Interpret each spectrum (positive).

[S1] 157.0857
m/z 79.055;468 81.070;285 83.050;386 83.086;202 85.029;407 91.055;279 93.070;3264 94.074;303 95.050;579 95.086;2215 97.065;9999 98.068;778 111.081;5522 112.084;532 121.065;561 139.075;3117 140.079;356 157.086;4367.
The ion is C8H13O3+. Estimated probability 1.00. tR 4.4 min.
Annotated peaks: 79.055 C6H7+ (loss of C2H6O3); 85.029 C4H5O2+ (loss of C4H8O); 93.070 C7H9+ (loss of CH2O2 + H2O); 95.050 C6H7O+ (loss of C2H6O2); 95.086 C7H11+ (loss of CH2O3); 97.065 C6H9O+ (loss of C2H4O2); 111.081 C7H11O+ (loss of CH2O2); 121.065 C8H9O+ (loss of 2 H2O); 139.075 C8H11O2+ (loss of H2O); 157.086 C8H13O3+ (precursor)

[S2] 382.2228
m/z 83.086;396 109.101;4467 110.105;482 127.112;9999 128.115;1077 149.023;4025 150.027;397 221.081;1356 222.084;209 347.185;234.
Ion C20H32NO6+, likely [M+NH4]+ of C20H28O6; structure open. Estimated probability 0.98. tR 4.6 min.
Annotated peaks: 109.101 C8H13+; 127.112 C8H15O+; 221.081 C12H13O4+

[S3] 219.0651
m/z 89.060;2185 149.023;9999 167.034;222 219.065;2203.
The ion is C12H11O4+. Class: Benzene and substituted derivatives. Estimated probability 0.98. tR 4.9 min.

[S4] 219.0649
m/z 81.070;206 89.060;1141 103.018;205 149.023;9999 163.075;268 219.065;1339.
The ion is C12H11O4+. Class: Benzene and substituted derivatives. Estimated probability 0.98. tR 4.4 min.

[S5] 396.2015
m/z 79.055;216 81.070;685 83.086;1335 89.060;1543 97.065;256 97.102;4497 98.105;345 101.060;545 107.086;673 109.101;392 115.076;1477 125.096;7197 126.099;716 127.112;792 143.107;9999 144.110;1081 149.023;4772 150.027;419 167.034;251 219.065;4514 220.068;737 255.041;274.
Ion C20H30NO7+, likely [M+NH4]+ of C20H26O7; structure open. Estimated probability 0.94. tR 4.7 min.
Annotated peaks: 81.070 C6H9+; 83.086 C6H11+; 89.060 C4H9O2+; 97.102 C7H13+; 101.060 C5H9O2+; 107.086 C8H11+; 115.076 C6H11O2+; 127.112 C8H15O+; 143.107 C8H15O2+; 219.065 C12H11O4+

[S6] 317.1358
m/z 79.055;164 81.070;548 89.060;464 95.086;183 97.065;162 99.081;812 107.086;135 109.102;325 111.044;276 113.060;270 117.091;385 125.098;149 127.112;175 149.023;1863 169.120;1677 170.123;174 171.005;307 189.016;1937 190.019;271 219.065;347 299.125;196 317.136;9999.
Ion C16H22NaO5+, likely [M+Na]+ of C16H22O5; structure open. Class: Benzene and substituted derivatives. Estimated probability 0.98. tR 4.2 min.
Annotated peaks: 79.055 C6H7+; 81.070 C6H9+; 89.060 C4H9O2+; 95.086 C7H11+; 97.065 C6H9O+; 99.081 C6H11O+; 107.086 C8H11+; 109.102 C8H13+; 111.044 C6H7O2+; 113.060 C6H9O2+; 117.091 C6H13O2+; 127.112 C8H15O+; 169.120 C8H18NaO2+; 189.016 C8H6NaO4+; 219.065 C12H11O4+ (loss of C4H11NaO); 299.125 C16H20NaO4+ (loss of H2O); 317.136 C16H22NaO5+ (precursor)
Ranked candidates for C16H22O5 [M+Na]+: 12% Mono(2-ethyl-5-hydroxyhexyl)phthalate, CCC(CCC(C)O)COC(=O)c1ccccc1C(=O)O; 88% not listed

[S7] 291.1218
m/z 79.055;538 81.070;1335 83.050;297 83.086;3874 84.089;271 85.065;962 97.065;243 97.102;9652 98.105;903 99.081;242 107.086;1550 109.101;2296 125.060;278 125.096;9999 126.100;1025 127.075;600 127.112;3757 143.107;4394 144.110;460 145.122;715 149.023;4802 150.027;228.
The ion is C16H19O5+. Estimated probability 0.99. tR 4.7 min.
Annotated peaks: 79.055 C6H7+; 81.070 C6H9+; 83.086 C6H11+; 85.065 C5H9O+; 97.102 C7H13+; 107.086 C8H11+; 109.101 C8H13+; 127.075 C7H11O2+; 127.112 C8H15O+; 143.107 C8H15O2+

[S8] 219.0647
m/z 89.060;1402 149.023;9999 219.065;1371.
The ion is C12H11O4+. Class: Benzene and substituted derivatives. Estimated probability 0.98. tR 4.7 min.

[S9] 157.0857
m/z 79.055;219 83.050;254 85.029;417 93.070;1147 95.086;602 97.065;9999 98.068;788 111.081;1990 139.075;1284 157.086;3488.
The ion is C8H13O3+. Estimated probability 1.00. tR 4.7 min.
Annotated peaks: 85.029 C4H5O2+ (loss of C4H8O); 93.070 C7H9+ (loss of CH2O2 + H2O); 95.086 C7H11+ (loss of CH2O3); 97.065 C6H9O+ (loss of C2H4O2); 111.081 C7H11O+ (loss of CH2O2); 139.075 C8H11O2+ (loss of H2O); 157.086 C8H13O3+ (precursor)

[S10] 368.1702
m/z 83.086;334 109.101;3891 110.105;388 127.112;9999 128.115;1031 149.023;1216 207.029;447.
Ion C18H26NO7+, likely [M+NH4]+ of C18H22O7; structure open. Class: Benzene and substituted derivatives. Estimated probability 0.94. tR 4.2 min.
Annotated peaks: 109.101 C8H13+; 127.112 C8H15O+; 207.029 C10H7O5+

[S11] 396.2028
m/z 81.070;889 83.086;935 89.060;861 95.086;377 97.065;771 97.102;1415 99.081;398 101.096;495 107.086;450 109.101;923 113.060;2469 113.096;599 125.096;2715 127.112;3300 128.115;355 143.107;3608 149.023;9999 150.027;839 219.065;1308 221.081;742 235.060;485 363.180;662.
Ion C20H30NO7+, likely [M+NH4]+ of C20H26O7; structure open. Estimated probability 0.94. tR 4.4 min.
Annotated peaks: 81.070 C6H9+; 83.086 C6H11+; 89.060 C4H9O2+; 97.065 C6H9O+; 97.102 C7H13+; 101.096 C6H13O+; 107.086 C8H11+; 109.101 C8H13+; 113.060 C6H9O2+; 113.096 C7H13O+; 127.112 C8H15O+; 143.107 C8H15O2+; 219.065 C12H11O4+; 221.081 C12H13O4+; 235.060 C12H11O5+

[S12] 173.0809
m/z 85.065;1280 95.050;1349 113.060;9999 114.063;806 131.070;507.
The ion is C8H13O4+. Estimated probability 1.00. tR 4.6 min.
Annotated peaks: 85.065 C5H9O+ (loss of C3H4O3); 95.050 C6H7O+ (loss of C2H6O3); 113.060 C6H9O2+ (loss of C2H4O2); 131.070 C6H11O3+ (loss of C2H2O)

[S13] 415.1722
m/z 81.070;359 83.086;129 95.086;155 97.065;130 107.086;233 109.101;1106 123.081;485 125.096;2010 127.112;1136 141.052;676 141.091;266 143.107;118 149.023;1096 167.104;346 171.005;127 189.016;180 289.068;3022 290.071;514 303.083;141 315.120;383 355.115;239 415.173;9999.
The ion is C21H28NaO7+. Another ion of the same compound would help confirm this. Estimated probability 0.91. tR 4.7 min.
Annotated peaks: 81.070 C6H9+; 83.086 C6H11+; 95.086 C7H11+; 97.065 C6H9O+; 107.086 C8H11+; 109.101 C8H13+; 127.112 C8H15O+; 141.052 C5H10NaO3+; 141.091 C8H13O2+; 167.104 C8H16NaO2+; 189.016 C8H6NaO4+; 289.068 C13H14NaO6+; 303.083 C14H16NaO6+; 315.120 C16H20NaO5+; 355.115 C18H20NaO6+ (loss of C3H8O); 415.173 C21H28NaO7+ (precursor)

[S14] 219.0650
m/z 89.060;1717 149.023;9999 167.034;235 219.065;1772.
The ion is C12H11O4+. Class: Benzene and substituted derivatives. Estimated probability 0.98. tR 5.0 min.

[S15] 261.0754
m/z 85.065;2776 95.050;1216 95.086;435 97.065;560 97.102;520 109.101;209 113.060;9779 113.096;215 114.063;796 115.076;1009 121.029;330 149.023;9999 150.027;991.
Tentative composition C14H13O5+. Estimated probability 0.64. tR 5.0 min.
Annotated peaks: 95.050 C6H7O+; 97.065 C6H9O+; 113.060 C6H9O2+

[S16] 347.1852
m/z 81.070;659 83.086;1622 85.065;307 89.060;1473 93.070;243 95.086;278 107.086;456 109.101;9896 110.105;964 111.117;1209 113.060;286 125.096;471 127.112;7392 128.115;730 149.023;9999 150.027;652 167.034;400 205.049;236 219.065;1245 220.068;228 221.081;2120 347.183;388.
The ion is C20H27O5+. Estimated probability 0.99. tR 4.7 min.
Annotated peaks: 81.070 C6H9+; 83.086 C6H11+; 107.086 C8H11+; 109.101 C8H13+; 111.117 C8H15+; 127.112 C8H15O+; 167.034 C8H7O4+; 219.065 C12H11O4+; 221.081 C12H13O4+; 347.183 C20H27O5+ (precursor)

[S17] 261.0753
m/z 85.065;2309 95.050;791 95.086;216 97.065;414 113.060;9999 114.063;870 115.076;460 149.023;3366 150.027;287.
Tentative composition C14H13O5+. Estimated probability 0.64. tR 4.7 min.
Annotated peaks: 95.050 C6H7O+; 97.065 C6H9O+; 113.060 C6H9O2+

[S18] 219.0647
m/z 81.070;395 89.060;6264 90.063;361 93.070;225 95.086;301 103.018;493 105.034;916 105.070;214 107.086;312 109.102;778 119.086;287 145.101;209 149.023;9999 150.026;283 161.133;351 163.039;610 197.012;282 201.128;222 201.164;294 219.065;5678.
The ion is C12H11O4+. Class: Benzene and substituted derivatives. Estimated probability 0.98. tR 5.1 min.
Annotated peaks: 105.034 C7H5O+; 163.039 C9H7O3+ (loss of C3H4O); 219.065 C12H11O4+ (precursor)

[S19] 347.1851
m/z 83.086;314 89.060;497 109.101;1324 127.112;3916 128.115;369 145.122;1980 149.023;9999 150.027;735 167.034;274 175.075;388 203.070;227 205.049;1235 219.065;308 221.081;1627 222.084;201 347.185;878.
The ion is C20H27O5+. Estimated probability 0.99. tR 4.9 min.
Annotated peaks: 109.101 C8H13+; 127.112 C8H15O+; 145.122 C8H17O2+; 205.049 C11H9O4+; 221.081 C12H13O4+; 347.185 C20H27O5+ (precursor)

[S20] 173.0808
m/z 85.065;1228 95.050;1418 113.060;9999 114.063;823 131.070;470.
The ion is C8H13O4+. Estimated probability 1.00. tR 4.9 min.
Annotated peaks: 85.065 C5H9O+ (loss of C3H4O3); 95.050 C6H7O+ (loss of C2H6O3); 113.060 C6H9O2+ (loss of C2H4O2); 131.070 C6H11O3+ (loss of C2H2O)

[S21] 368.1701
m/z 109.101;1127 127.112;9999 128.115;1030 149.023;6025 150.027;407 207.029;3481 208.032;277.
Ion C18H26NO7+, likely [M+NH4]+ of C18H22O7; structure open. Class: Benzene and substituted derivatives. Estimated probability 0.94. tR 4.4 min.
Annotated peaks: 109.101 C8H13+; 127.112 C8H15O+; 207.029 C10H7O5+

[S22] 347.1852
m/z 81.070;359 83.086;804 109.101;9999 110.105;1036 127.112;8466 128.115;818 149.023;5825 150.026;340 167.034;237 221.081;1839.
The ion is C20H27O5+. Estimated probability 0.99. tR 4.6 min.
Annotated peaks: 83.086 C6H11+; 109.101 C8H13+; 127.112 C8H15O+; 221.081 C12H13O4+

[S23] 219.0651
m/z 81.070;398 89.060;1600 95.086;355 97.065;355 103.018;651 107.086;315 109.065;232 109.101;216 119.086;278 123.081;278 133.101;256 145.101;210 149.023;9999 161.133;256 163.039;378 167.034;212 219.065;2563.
The ion is C12H11O4+. Class: Benzene and substituted derivatives. Estimated probability 0.98. tR 4.5 min.

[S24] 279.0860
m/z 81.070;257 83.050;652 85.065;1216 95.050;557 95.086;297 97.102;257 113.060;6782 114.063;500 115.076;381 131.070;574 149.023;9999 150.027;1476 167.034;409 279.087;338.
Tentative composition C14H15O6+. Estimated probability 0.58. tR 5.0 min.
Annotated peaks: 83.050 C5H7O+; 85.065 C5H9O+; 95.050 C6H7O+; 113.060 C6H9O2+; 131.070 C6H11O3+; 167.034 C8H7O4+; 279.087 C14H15O6+ (precursor)

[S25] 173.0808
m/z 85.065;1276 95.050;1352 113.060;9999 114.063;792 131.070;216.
The ion is C8H13O4+. Estimated probability 1.00. tR 4.3 min.
Annotated peaks: 85.065 C5H9O+ (loss of C3H4O3); 95.050 C6H7O+ (loss of C2H6O3); 113.060 C6H9O2+ (loss of C2H4O2)

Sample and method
Organism listed for the study: Bike
MS platform: Q Exactive
Study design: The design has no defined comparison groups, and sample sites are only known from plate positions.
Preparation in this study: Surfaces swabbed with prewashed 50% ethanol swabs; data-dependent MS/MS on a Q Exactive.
Setting: bike and helmet surfaces
Material: swab of bike, helmet or lock surface
Extract: 50% ethanol swab
Title: Wide MS Course Human Habitat Group 1
